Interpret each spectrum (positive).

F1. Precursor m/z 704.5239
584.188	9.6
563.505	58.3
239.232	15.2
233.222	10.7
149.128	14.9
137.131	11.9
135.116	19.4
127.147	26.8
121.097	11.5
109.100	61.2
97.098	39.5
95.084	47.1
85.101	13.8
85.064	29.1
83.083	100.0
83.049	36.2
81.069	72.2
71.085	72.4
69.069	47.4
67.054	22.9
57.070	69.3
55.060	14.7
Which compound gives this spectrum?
Fragments are those of a phosphatidylethanolamine. Mass fits PE 33:1, C38H74NO8P, as [M+H]+. Only the total of carbons and double bonds is known. Eluted at 28.8 min.
Peak formulas, by exact mass: m/z 563.505 C36H67O4+; m/z 137.131 C10H17+; m/z 135.116 C10H15+; m/z 127.147 C9H19+; m/z 109.100 C8H13+; m/z 95.084 C7H11+; m/z 85.101 C6H13+; m/z 85.064 C5H9O+; m/z 83.083 C6H11+; m/z 83.049 C5H7O+; m/z 81.069 C6H9+; m/z 71.085 C5H11+; m/z 69.069 C5H9+; m/z 67.054 C5H7+; m/z 57.070 C4H9+

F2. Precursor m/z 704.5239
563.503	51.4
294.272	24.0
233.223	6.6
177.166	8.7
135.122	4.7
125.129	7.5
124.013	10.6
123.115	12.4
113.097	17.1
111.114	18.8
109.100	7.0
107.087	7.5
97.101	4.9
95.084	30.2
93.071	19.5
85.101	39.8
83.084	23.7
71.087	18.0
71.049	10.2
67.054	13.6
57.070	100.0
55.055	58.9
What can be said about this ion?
Level 3: PE 33:1 | C38H74NO8P | [M+H]+. Eluted at 28.8 min.
Peak formulas, by exact mass: m/z 563.503 C36H67O4+; m/z 233.223 C17H29+; m/z 124.013 C2H7NO3P+; m/z 123.115 C9H15+; m/z 109.100 C8H13+; m/z 97.101 C7H13+; m/z 95.084 C7H11+; m/z 85.101 C6H13+; m/z 83.084 C6H11+; m/z 71.087 C5H11+; m/z 71.049 C4H7O+; m/z 67.054 C5H7+; m/z 57.070 C4H9+; m/z 55.055 C4H7+

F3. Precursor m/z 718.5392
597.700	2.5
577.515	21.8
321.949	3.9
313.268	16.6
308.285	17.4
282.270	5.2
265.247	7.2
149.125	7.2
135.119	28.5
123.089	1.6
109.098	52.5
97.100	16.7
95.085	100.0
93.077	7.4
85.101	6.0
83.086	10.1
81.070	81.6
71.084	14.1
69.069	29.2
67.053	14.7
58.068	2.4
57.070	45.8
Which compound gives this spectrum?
Composition C39H77NO8P+; not identified further. Class: Glycerophospholipids. (p = 1.00). Eluted at 28.8 min.
Peak formulas, by exact mass: m/z 577.515 C37H69O4+; m/z 313.268 C19H37O3+; m/z 97.100 C7H13+; m/z 95.085 C7H11+; m/z 85.101 C6H13+; m/z 83.086 C6H11+; m/z 81.070 C6H9+; m/z 71.084 C5H11+; m/z 69.069 C5H9+; m/z 67.053 C5H7+; m/z 57.070 C4H9+

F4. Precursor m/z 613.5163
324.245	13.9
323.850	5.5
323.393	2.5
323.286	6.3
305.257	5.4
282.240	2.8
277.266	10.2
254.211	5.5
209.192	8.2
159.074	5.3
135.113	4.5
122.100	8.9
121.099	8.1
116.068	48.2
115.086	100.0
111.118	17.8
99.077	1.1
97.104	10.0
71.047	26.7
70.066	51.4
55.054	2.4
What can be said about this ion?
Composition C35H69N2O6+; not identified further. Class: Carboxylic acids and derivatives. (p = 0.91). Eluted at 28.9 min.
Peak formulas, by exact mass: m/z 305.257 C19H33N2O+; m/z 254.211 C15H28NO2+; m/z 159.074 C6H11N2O3+; m/z 135.113 C5H15N2O2+; m/z 121.099 C9H13+; m/z 115.086 C5H11N2O+; m/z 71.047 C4H7O+; m/z 70.066 C4H8N+

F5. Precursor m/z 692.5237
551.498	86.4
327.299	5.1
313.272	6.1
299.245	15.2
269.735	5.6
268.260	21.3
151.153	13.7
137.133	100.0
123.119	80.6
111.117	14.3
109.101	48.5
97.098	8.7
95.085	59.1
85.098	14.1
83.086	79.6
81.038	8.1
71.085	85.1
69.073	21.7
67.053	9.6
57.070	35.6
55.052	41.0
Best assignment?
Level 3: PE 32:0 | C37H74NO8P | [M+H]+. Sum composition; the individual chains are not resolved. Eluted at 29.0 min.
Peak formulas, by exact mass: m/z 551.498 C35H67O4+; m/z 327.299 C24H39+; m/z 313.272 C19H37O3+; m/z 268.260 C17H34NO+; m/z 137.133 C10H17+; m/z 111.117 C8H15+; m/z 109.101 C8H13+; m/z 95.085 C7H11+; m/z 83.086 C6H11+; m/z 71.085 C5H11+; m/z 67.053 C5H7+; m/z 57.070 C4H9+; m/z 55.052 C4H7+

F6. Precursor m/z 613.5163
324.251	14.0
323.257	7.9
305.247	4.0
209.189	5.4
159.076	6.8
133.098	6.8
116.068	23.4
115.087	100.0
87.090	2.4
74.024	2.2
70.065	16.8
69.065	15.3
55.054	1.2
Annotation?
Composition C35H69N2O6+; not identified further. Class: Carboxylic acids and derivatives. (p = 0.91). Eluted at 29.1 min.
Peak formulas, by exact mass: m/z 324.251 C19H34NO3+; m/z 323.257 C20H35O3+; m/z 305.247 C20H33O2+; m/z 209.189 C14H25O+; m/z 159.076 C6H11N2O3+; m/z 133.098 C5H13N2O2+; m/z 116.068 C5H10NO2+; m/z 115.087 C5H11N2O+; m/z 70.065 C4H8N+

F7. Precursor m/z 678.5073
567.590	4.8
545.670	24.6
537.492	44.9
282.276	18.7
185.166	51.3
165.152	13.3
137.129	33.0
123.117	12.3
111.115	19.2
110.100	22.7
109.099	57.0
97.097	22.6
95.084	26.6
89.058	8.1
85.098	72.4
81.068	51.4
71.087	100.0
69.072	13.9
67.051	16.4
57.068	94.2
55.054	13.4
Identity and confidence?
Lipid: PE 31:0 (C36H72NO8P, [M+H]+). Eluted at 29.1 min.
Peak formulas, by exact mass: m/z 282.276 C18H36NO+; m/z 123.117 C9H15+; m/z 111.115 C8H15+; m/z 109.099 C8H13+; m/z 95.084 C7H11+; m/z 81.068 C6H9+; m/z 71.087 C5H11+; m/z 57.068 C4H9+; m/z 55.054 C4H7+

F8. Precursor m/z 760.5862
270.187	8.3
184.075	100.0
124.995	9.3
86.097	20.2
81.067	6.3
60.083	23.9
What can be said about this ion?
Lipid: PC 34:1 (C42H82NO8P, [M+H]+). Eluted at 29.2 min.
Peak formulas, by exact mass: m/z 184.075 C12H10NO+; m/z 86.097 C5H12N+

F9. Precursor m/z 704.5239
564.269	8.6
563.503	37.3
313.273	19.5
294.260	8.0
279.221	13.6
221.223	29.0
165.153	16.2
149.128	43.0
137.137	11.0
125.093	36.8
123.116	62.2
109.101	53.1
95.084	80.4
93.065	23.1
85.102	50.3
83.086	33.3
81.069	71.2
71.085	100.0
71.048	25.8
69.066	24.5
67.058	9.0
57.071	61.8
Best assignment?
PE 33:1, C38H74NO8P, [M+H]+; phosphatidylethanolamine by its class-specific fragments. Only the total of carbons and double bonds is known. Eluted at 29.2 min.
Peak formulas, by exact mass: m/z 563.503 C36H67O4+; m/z 313.273 C19H37O3+; m/z 221.223 C16H29+; m/z 125.093 C8H13O+; m/z 123.116 C9H15+; m/z 109.101 C8H13+; m/z 95.084 C7H11+; m/z 85.102 C6H13+; m/z 83.086 C6H11+; m/z 81.069 C6H9+; m/z 71.085 C5H11+; m/z 71.048 C4H7O+; m/z 57.071 C4H9+

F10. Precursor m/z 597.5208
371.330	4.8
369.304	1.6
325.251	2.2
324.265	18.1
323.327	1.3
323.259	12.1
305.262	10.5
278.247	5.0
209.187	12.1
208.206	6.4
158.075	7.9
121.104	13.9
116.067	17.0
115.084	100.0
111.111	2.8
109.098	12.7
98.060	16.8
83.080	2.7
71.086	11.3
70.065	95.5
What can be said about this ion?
Ion C35H69N2O5+, likely [M+H]+ of C35H68N2O5; structure open. Class: Carboxylic acids and derivatives. (p = 0.93). Eluted at 29.2 min.
Peak formulas, by exact mass: m/z 324.265 C23H34N+; m/z 278.247 C18H32NO+; m/z 209.187 C14H25O+; m/z 208.206 C14H26N+; m/z 115.084 C5H11N2O+; m/z 98.060 C5H8NO+; m/z 71.086 C5H11+; m/z 70.065 C4H8N+
Candidates for C35H68N2O5 [M+H]+, with the chance of each: CCCCCCCCCCCCCCCC(=O)OC(CCCCCCCCCCC)CC(=O)NC(CCCN)C(=O)O (in silico) (0.17); CCCCCCCCCCCCCCCC(=O)OC(CCCCCC)CCCCCCC(=O)NC(CCCN)C(=O)O (0.13); something else (0.70)

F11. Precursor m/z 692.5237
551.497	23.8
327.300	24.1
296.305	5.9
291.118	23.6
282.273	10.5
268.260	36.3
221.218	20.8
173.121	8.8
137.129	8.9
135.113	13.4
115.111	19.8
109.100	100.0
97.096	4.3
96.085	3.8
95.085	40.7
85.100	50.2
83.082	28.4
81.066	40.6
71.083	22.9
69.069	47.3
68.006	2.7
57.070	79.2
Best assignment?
Ion C37H75NO8P+, likely [M+H]+ of C37H74NO8P; structure open. Class: Glycerophospholipids. (p = 0.93). Eluted at 29.2 min.
Peak formulas, by exact mass: m/z 551.497 C35H67O4+; m/z 327.300 C24H39+; m/z 268.260 C17H34NO+; m/z 115.111 C7H15O+; m/z 109.100 C8H13+; m/z 95.085 C7H11+; m/z 85.100 C6H13+; m/z 69.069 C5H9+; m/z 57.070 C4H9+

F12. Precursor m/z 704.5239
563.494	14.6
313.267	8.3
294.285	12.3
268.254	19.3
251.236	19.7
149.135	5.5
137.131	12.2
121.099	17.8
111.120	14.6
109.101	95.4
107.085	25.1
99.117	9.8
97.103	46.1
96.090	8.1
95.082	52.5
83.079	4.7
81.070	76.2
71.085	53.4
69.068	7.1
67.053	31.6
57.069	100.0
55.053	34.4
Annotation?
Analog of PE 34:1; mass difference -14.0157, -CH2. That gives C38H74NO8P ([M+H]+). The scaffold is a hypothesis. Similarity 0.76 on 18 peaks. Eluted at 29.3 min.
Peak formulas, by exact mass: m/z 251.236 C17H31O+; m/z 137.131 C10H17+; m/z 121.099 C9H13+; m/z 109.101 C8H13+; m/z 107.085 C8H11+; m/z 81.070 C6H9+; m/z 71.085 C5H11+; m/z 69.068 C5H9+; m/z 67.053 C5H7+; m/z 57.069 C4H9+; m/z 55.053 C4H7+

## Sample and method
Source: Streptomyces sp.
Mass spectrometer: 6530A Q-TOF LC/MS
Strain: KL118A
Latitude and longitude as deposited: 18.06 N, 89.48 W
Dataset: Mexican Actinobacterial Isolates
